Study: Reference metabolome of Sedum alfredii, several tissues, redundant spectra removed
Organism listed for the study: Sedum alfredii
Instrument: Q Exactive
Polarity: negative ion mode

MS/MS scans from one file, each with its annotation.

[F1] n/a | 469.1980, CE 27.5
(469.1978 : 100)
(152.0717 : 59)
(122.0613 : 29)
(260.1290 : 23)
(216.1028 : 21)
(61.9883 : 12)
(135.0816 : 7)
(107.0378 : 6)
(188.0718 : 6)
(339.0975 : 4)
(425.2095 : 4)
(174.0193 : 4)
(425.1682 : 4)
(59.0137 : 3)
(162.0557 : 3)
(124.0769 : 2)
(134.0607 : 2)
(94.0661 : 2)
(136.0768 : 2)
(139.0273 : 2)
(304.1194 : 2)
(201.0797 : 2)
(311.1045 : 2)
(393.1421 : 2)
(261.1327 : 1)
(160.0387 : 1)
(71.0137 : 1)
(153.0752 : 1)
Ion formula C25H29N2O7-; adduct and structure open.
Peaks: 469.1978: C25H29N2O7- precursor; 425.2095: C24H29N2O5-; 216.1028: C13H14NO2-; 188.0718: C11H10NO2-; 162.0557: C9H8NO2-; 152.0717: C8H10NO2-; 135.0816: C9H11O-; 134.0607: C8H8NO-; 124.0769: C7H10NO-; 122.0613: C7H8NO-; 107.0378: C6H5NO-•; 59.0137: C2H3O2-

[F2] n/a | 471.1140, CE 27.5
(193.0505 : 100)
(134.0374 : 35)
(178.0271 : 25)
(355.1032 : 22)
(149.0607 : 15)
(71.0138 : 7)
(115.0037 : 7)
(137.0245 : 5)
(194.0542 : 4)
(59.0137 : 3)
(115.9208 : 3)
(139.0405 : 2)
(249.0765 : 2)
Ion C20H23O13-, likely [M-H]- of C20H24O13; structure open.
Possible structures for C20H24O13 [M-H]- (probability): COc1cc(C=CC(=O)OC(CC(=O)O)C(=O)O)ccc1OC1OC(CO)C(O)C(O)C1O (in silico), p=13%; something else, p=87%
Peaks: 193.0505: C10H9O4-; 178.0271: C9H6O4-•; 149.0607: C9H9O2-; 137.0245: C7H5O3-; 134.0374: C8H6O2-•; 115.0037: C4H3O4-; 71.0138: C3H3O2-

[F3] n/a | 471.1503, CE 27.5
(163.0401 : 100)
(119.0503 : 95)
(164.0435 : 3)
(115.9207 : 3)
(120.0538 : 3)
Ion C21H27O12-, likely [M-H]- of C21H28O12; structure open.
Peaks: 163.0401: C9H7O3-; 119.0503: C8H7O-

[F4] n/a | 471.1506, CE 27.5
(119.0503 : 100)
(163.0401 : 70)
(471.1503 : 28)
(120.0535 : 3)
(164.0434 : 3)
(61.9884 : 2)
Ion C21H27O12-, likely [M-H]- of C21H28O12; structure open.
Peaks: 471.1503: C21H27O12- precursor; 163.0401: C9H7O3-; 119.0503: C8H7O-

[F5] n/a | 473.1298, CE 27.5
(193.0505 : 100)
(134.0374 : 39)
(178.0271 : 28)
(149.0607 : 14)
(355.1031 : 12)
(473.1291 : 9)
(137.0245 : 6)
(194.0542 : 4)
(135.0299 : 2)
Ion C20H25O13-, likely [M-H]- of C20H26O13; structure open.
Peaks: 473.1291: C20H25O13- precursor; 193.0505: C10H9O4-; 178.0271: C9H6O4-•; 149.0607: C9H9O2-; 137.0245: C7H5O3-; 134.0374: C8H6O2-•

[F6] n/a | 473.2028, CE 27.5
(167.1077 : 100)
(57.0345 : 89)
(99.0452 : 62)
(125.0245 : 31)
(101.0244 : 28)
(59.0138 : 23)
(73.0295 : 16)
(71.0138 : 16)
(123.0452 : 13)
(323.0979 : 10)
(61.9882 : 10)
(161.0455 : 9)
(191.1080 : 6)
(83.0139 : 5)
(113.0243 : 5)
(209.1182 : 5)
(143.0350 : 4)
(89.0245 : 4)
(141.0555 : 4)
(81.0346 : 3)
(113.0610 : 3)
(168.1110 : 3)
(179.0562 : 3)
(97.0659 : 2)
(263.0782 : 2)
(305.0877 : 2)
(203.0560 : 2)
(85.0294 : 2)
Ion C22H33O11-, likely [M-H]- of C22H34O11; structure open.
Peaks: 209.1182: C12H17O3-; 191.1080: C12H15O2-; 167.1077: C10H15O2-; 161.0455: C6H9O5-; 143.0350: C6H7O4-; 125.0245: C6H5O3-; 123.0452: C7H7O2-; 113.0243: C5H5O3-; 101.0244: C4H5O3-; 99.0452: C5H7O2-; 83.0139: C4H3O2-; 73.0295: C3H5O2-; 71.0138: C3H3O2-; 59.0138: C2H3O2-; 57.0345: C3H5O-

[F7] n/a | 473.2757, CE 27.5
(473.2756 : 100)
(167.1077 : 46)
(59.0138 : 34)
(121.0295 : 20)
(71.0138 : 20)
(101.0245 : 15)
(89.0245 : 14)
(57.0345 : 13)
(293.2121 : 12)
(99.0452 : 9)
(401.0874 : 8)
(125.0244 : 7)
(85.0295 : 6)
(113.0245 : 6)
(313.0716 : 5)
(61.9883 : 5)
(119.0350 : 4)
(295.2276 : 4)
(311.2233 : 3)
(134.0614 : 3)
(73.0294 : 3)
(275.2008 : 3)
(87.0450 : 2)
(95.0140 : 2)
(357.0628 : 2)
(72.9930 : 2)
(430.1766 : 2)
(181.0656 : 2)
Ion C24H41O9-, likely [M-H]- of C24H42O9; structure open.
Peaks: 473.2756: C24H41O9- precursor; 311.2233: C18H31O4-; 167.1077: C10H15O2-; 125.0244: C6H5O3-; 121.0295: C7H5O2-; 119.0350: C4H7O4-; 113.0245: C5H5O3-; 101.0245: C4H5O3-; 99.0452: C5H7O2-; 95.0140: C5H3O2-; 89.0245: C3H5O3-; 87.0450: C4H7O2-; 85.0295: C4H5O2-; 73.0294: C3H5O2-; 72.9930: C2HO3-; 71.0138: C3H3O2-; 59.0138: C2H3O2-; 57.0345: C3H5O-

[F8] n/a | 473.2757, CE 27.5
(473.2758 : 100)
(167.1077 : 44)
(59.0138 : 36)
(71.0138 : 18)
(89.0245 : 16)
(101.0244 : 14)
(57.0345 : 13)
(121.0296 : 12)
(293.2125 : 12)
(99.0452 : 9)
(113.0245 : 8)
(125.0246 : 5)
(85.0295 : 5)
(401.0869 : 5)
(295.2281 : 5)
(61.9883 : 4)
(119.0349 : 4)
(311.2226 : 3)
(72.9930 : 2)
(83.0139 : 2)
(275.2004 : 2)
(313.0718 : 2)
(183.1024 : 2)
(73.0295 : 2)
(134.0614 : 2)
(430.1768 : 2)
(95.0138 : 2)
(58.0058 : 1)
Ion C24H41O9-, likely [M-H]- of C24H42O9; structure open.
Peaks: 473.2758: C24H41O9- precursor; 295.2281: C18H31O3-; 293.2125: C18H29O3-; 183.1024: C10H15O3-; 167.1077: C10H15O2-; 125.0246: C6H5O3-; 121.0296: C7H5O2-; 119.0349: C4H7O4-; 113.0245: C5H5O3-; 101.0244: C4H5O3-; 99.0452: C5H7O2-; 89.0245: C3H5O3-; 85.0295: C4H5O2-; 83.0139: C4H3O2-; 73.0295: C3H5O2-; 72.9930: C2HO3-; 71.0138: C3H3O2-; 59.0138: C2H3O2-; 57.0345: C3H5O-
